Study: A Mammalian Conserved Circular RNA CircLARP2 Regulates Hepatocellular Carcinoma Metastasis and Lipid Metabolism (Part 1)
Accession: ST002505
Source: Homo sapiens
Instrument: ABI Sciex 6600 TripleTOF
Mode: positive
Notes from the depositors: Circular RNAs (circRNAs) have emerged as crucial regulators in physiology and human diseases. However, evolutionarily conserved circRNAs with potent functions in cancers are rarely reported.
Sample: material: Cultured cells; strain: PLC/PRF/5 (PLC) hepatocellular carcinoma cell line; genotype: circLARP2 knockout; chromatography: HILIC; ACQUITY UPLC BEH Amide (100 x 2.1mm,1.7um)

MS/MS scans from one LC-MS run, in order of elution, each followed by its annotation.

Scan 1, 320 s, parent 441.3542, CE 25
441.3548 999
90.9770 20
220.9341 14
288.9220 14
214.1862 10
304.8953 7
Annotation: Unknown.

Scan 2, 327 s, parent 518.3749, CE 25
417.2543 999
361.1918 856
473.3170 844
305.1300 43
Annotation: No confident match or formula.

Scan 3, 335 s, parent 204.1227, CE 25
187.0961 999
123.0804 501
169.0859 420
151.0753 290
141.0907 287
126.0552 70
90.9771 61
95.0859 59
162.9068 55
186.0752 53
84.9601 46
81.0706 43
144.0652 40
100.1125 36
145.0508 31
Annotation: The ion is C9H18NO4+.
Peak formulas, by exact mass: 81.0706: C6H9+ (C3H9NO4 lost) | 95.0859: C7H11+ (C2H7NO4 lost) | 123.0804: C8H11O+ (CH7NO3 lost) | 141.0907: C8H13O2+ (CH5NO2 lost) | 151.0753: C9H11O2+ (2 H2O + NH3 lost) | 169.0859: C9H13O3+ (H2O + NH3 lost) | 187.0961: C9H15O4+ (NH3 lost)

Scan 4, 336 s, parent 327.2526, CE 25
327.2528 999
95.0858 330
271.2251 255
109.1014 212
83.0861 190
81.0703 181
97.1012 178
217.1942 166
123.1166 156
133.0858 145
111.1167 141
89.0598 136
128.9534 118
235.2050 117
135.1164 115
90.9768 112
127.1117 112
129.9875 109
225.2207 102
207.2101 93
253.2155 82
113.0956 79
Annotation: The ion is C19H35O4+.
Peak formulas, by exact mass: 81.0703: C6H9+ | 83.0861: C6H11+ | 95.0858: C7H11+ | 97.1012: C7H13+ | 109.1014: C8H13+ | 111.1167: C8H15+ | 113.0956: C7H13O+ | 123.1166: C9H15+ | 127.1117: C8H15O+ | 135.1164: C10H15+ (C9H20O4 lost) | 207.2101: C15H27+ (C4H8O4 lost) | 225.2207: C15H29O+ (C4H6O3 lost) | 235.2050: C16H27O+ (C3H8O3 lost) | 253.2155: C16H29O2+ (C3H6O2 lost) | 327.2528: precursor

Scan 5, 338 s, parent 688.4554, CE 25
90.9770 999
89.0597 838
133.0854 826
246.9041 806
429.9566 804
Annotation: Unassigned.

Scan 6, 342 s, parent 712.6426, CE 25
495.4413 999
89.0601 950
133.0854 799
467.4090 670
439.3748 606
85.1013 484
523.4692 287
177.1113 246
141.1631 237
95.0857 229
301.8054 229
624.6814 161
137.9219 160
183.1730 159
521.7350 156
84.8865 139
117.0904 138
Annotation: [M+NH4]+ of TG 40:0, C43H82O6 (rule-based lipid annotation).
Peak formulas, by exact mass: 85.1013: C6H13+ | 95.0857: C7H11+ | 117.0904: C6H13O2+ | 141.1631: C10H21+ | 467.4090: C29H55O4+ | 495.4413: C31H59O4+

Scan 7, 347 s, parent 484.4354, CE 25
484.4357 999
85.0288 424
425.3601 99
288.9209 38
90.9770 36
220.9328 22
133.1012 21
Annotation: The ion is C29H58NO4+. Class: Fatty Acyls.
Peak formulas, by exact mass: 85.0288: C4H5O2+ | 133.1012: C10H13+ | 484.4357: precursor

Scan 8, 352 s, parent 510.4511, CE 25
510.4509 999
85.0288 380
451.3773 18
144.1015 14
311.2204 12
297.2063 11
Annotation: Fragments are those of a acylcarnitine. Mass fits CAR 24:1, C31H59NO4, as [M+H]+.
Peak formulas, by exact mass: 85.0288: C4H5O2+ | 451.3773: C28H51O4+ (C3H9N lost) | 510.4509: precursor

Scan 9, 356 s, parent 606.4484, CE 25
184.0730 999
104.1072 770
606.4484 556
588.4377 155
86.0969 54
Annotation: Lipid: LPC 24:1 (C32H64NO7P, [M+H]+). Double-bond position and branching are not determined.
Peak formulas, by exact mass: 86.0969: C5H12N+ | 104.1072: C5H14NO+ | 184.0730: C5H15NO4P+ | 588.4377: C32H63NO6P+ (H2O lost) | 606.4484: precursor

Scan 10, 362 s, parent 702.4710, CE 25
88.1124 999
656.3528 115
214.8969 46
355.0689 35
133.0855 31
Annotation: Unassigned.

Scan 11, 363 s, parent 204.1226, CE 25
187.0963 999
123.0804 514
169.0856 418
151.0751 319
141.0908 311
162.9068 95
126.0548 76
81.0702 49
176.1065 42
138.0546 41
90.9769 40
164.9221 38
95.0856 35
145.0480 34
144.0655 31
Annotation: The ion is C9H18NO4+.
Peak formulas, by exact mass: 81.0702: C6H9+ (C3H9NO4 lost) | 123.0804: C8H11O+ (CH7NO3 lost) | 141.0908: C8H13O2+ (CH5NO2 lost) | 151.0751: C9H11O2+ (2 H2O + NH3 lost) | 169.0856: C9H13O3+ (H2O + NH3 lost) | 187.0963: C9H15O4+ (NH3 lost)

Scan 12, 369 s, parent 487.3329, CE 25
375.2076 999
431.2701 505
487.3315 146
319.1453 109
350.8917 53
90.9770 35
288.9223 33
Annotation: Ion C30H48O3P+, likely [M+H]+ of C30H47O3P; structure open. Class: Benzene and substituted derivatives.
Ranked candidates for C30H47O3P [M+H]+: CCP(=O)(Oc1ccc(C(C)(C)C)cc1C(C)(C)C)Oc1ccc(C(C)(C)C)cc1C(C)(C)C (in silico), p=0.08 | bis(2,4-ditert-butyl-6-methylphenyl) hydrogen phosphite, Cc1cc(C(C)(C)C)cc(C(C)(C)C)c1OP(O)Oc1c(C)cc(C(C)(C)C)cc1C(C)(C)C, p=0.06 | bis(2,4-ditert-butylphenyl) ethyl phosphite, CCOP(Oc1ccc(C(C)(C)C)cc1C(C)(C)C)Oc1ccc(C(C)(C)C)cc1C(C)(C)C, p=0.04 | bis(2,6-ditert-butyl-4-methylphenyl) hydrogen phosphite, Cc1cc(C(C)(C)C)c(OP(O)Oc2c(C(C)(C)C)cc(C)cc2C(C)(C)C)c(C(C)(C)C)c1, p=0.04 | not listed, p=0.78
Peak formulas, by exact mass: 319.1453: C18H24O3P+ (C12H24 lost) | 375.2076: C22H32O3P+ (C8H16 lost) | 431.2701: C26H40O3P+ (C4H8 lost) | 487.3315: precursor

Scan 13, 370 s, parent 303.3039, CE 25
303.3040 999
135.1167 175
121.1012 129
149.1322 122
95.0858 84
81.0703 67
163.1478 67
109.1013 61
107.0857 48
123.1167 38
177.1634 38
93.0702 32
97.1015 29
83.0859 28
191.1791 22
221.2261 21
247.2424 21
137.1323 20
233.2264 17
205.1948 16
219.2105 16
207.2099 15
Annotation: The ion is C22H39+. May be an in-source fragment.
Peak formulas, by exact mass: 81.0703: C6H9+ | 83.0859: C6H11+ | 93.0702: C7H9+ | 95.0858: C7H11+ | 97.1015: C7H13+ | 107.0857: C8H11+ (C14H28 lost) | 109.1013: C8H13+ (C14H26 lost) | 121.1012: C9H13+ (C13H26 lost) | 123.1167: C9H15+ (C13H24 lost) | 135.1167: C10H15+ (C12H24 lost) | 137.1323: C10H17+ (C12H22 lost) | 149.1322: C11H17+ (C11H22 lost) | 163.1478: C12H19+ (C10H20 lost) | 177.1634: C13H21+ (C9H18 lost) | 191.1791: C14H23+ (C8H16 lost) | 205.1948: C15H25+ (C7H14 lost) | 219.2105: C16H27+ (C6H12 lost) | 221.2261: C16H29+ (C6H10 lost) | 233.2264: C17H29+ (C5H10 lost) | 247.2424: C18H31+ (C4H8 lost) | 303.3040: precursor

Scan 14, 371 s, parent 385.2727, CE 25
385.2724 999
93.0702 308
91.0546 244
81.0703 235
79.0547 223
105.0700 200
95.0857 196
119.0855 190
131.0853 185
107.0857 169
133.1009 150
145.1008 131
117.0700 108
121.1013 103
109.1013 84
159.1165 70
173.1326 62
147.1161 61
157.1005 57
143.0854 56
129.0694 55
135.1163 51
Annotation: The ion is C25H37O3+.
Peak formulas, by exact mass: 79.0547: C6H7+ | 81.0703: C6H9+ | 91.0546: C7H7+ | 93.0702: C7H9+ | 95.0857: C7H11+ | 105.0700: C8H9+ | 107.0857: C8H11+ | 109.1013: C8H13+ | 117.0700: C9H9+ | 119.0855: C9H11+ | 121.1013: C9H13+ | 129.0694: C10H9+ | 131.0853: C10H11+ | 133.1009: C10H13+ | 135.1163: C10H15+ | 143.0854: C11H11+ | 145.1008: C11H13+ | 147.1161: C11H15+ | 157.1005: C12H13+ | 159.1165: C12H15+ | 173.1326: C13H17+ | 385.2724: precursor

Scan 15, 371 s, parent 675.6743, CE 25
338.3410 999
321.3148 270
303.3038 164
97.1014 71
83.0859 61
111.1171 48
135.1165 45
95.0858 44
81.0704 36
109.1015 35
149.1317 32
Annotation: The ion is C44H87N2O2+.
Peak formulas, by exact mass: 83.0859: C6H11+ | 95.0858: C7H11+ | 97.1014: C7H13+ | 111.1171: C8H15+ | 135.1165: C10H15+ | 321.3148: C22H41O+ | 338.3410: C22H44NO+

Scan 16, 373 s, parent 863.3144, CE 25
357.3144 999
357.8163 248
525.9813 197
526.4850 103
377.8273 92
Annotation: Unknown.

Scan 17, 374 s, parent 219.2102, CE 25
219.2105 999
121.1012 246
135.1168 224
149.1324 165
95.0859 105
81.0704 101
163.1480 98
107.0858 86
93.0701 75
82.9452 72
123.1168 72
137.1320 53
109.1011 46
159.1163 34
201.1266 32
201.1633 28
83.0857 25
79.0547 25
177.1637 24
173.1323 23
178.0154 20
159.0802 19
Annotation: The ion is C16H27+.
Peak formulas, by exact mass: 79.0547: C6H7+ (C10H20 lost) | 81.0704: C6H9+ (C10H18 lost) | 83.0857: C6H11+ (C10H16 lost) | 93.0701: C7H9+ (C9H18 lost) | 95.0859: C7H11+ (C9H16 lost) | 107.0858: C8H11+ (C8H16 lost) | 109.1011: C8H13+ (C8H14 lost) | 121.1012: C9H13+ (C7H14 lost) | 123.1168: C9H15+ (C7H12 lost) | 135.1168: C10H15+ (C6H12 lost) | 137.1320: C10H17+ (C6H10 lost) | 149.1324: C11H17+ (C5H10 lost) | 163.1480: C12H19+ (C4H8 lost) | 177.1637: C13H21+ (C3H6 lost) | 219.2105: precursor

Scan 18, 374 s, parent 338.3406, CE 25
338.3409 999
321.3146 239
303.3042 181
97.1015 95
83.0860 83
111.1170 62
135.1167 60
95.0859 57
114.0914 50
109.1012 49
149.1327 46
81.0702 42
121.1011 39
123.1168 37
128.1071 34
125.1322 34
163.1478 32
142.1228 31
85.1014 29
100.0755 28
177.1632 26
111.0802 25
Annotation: The ion is C22H44NO+. Class: Fatty Acyls.
Peak formulas, by exact mass: 81.0702: C6H9+ | 83.0860: C6H11+ | 85.1014: C6H13+ | 95.0859: C7H11+ | 97.1015: C7H13+ | 100.0755: C5H10NO+ | 109.1012: C8H13+ | 111.0802: C7H11O+ | 111.1170: C8H15+ | 114.0914: C6H12NO+ | 121.1011: C9H13+ | 123.1168: C9H15+ | 125.1322: C9H17+ | 128.1071: C7H14NO+ | 135.1167: C10H15+ | 142.1228: C8H16NO+ (C14H28 lost) | 149.1327: C11H17+ (C11H27NO lost) | 163.1478: C12H19+ (C10H25NO lost) | 177.1632: C13H21+ (C9H23NO lost) | 303.3042: C22H39+ (H2O + NH3 lost) | 321.3146: C22H41O+ (NH3 lost) | 338.3409: precursor

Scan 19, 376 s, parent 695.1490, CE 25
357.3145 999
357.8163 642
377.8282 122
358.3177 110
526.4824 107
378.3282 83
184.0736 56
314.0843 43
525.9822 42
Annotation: Unassigned.

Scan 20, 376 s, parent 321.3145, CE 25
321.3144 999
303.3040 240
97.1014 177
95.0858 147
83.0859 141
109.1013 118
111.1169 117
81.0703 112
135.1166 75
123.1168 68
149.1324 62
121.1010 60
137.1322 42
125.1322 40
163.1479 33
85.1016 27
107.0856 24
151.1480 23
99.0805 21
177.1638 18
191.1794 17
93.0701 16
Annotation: The ion is C22H41O+. Class: Fatty Acyls.
Peak formulas, by exact mass: 81.0703: C6H9+ | 83.0859: C6H11+ | 85.1016: C6H13+ | 93.0701: C7H9+ | 95.0858: C7H11+ | 97.1014: C7H13+ | 99.0805: C6H11O+ | 107.0856: C8H11+ | 109.1013: C8H13+ | 111.1169: C8H15+ | 121.1010: C9H13+ | 123.1168: C9H15+ (C13H26O lost) | 125.1322: C9H17+ (C13H24O lost) | 135.1166: C10H15+ (C12H26O lost) | 137.1322: C10H17+ (C12H24O lost) | 149.1324: C11H17+ (C11H24O lost) | 151.1480: C11H19+ (C11H22O lost) | 163.1479: C12H19+ (C10H22O lost) | 177.1638: C13H21+ (C9H20O lost) | 191.1794: C14H23+ (C8H18O lost) | 303.3040: C22H39+ (H2O lost) | 321.3144: precursor

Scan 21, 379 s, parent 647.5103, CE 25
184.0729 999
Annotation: Ion C35H72N2O6P+, likely [M+H]+ of C35H71N2O6P; structure open. Class: Sphingolipids.
Peak formulas, by exact mass: 184.0729: C5H15NO4P+

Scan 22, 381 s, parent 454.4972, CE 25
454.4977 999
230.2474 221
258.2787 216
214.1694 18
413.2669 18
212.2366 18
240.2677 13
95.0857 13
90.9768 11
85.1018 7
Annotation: The ion is C30H64NO+.
Ranked candidates for C30H63NO [M+H]+: N-tetradecylhexadecan-1-amine oxide, CCCCCCCCCCCCCCCC[NH+]([O-])CCCCCCCCCCCCCC, p=0.34 | not listed, p=0.66
Peak formulas, by exact mass: 95.0857: C7H11+ | 212.2366: C14H30N+ | 230.2474: C14H32NO+ | 258.2787: C16H36NO+ (C14H28 lost) | 454.4977: precursor

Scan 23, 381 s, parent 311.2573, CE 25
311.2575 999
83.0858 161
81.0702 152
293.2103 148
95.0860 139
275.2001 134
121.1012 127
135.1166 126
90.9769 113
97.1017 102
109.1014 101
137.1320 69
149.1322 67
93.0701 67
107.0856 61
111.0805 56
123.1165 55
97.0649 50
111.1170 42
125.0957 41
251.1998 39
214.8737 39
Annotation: The ion is C19H35O3+. Class: Glycerolipids. May be an in-source fragment.
Peak formulas, by exact mass: 81.0702: C6H9+ | 83.0858: C6H11+ | 93.0701: C7H9+ | 95.0860: C7H11+ | 97.0649: C6H9O+ | 97.1017: C7H13+ | 107.0856: C8H11+ | 109.1014: C8H13+ | 111.0805: C7H11O+ | 111.1170: C8H15+ | 121.1012: C9H13+ (C10H22O3 lost) | 123.1165: C9H15+ (C10H20O3 lost) | 125.0957: C8H13O+ (C11H22O2 lost) | 135.1166: C10H15+ (C9H20O3 lost) | 137.1320: C10H17+ (C9H18O3 lost) | 149.1322: C11H17+ (C8H18O3 lost) | 311.2575: precursor

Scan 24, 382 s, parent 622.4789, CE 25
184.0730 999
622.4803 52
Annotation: [M+H]+ of PC O-25:0, C33H68NO7P.
Peak formulas, by exact mass: 184.0730: C5H15NO4P+ | 622.4803: precursor

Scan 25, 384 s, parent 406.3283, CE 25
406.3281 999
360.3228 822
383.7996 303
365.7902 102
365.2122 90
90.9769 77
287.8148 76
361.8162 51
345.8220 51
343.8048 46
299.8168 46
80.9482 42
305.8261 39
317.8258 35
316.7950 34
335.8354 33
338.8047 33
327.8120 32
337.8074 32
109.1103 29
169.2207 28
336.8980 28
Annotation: The ion is C23H45NNaO3+. Another ion of the same compound would help confirm this.
Peak formulas, by exact mass: 360.3228: C22H43NNaO+ (CH2O2 lost) | 406.3281: precursor
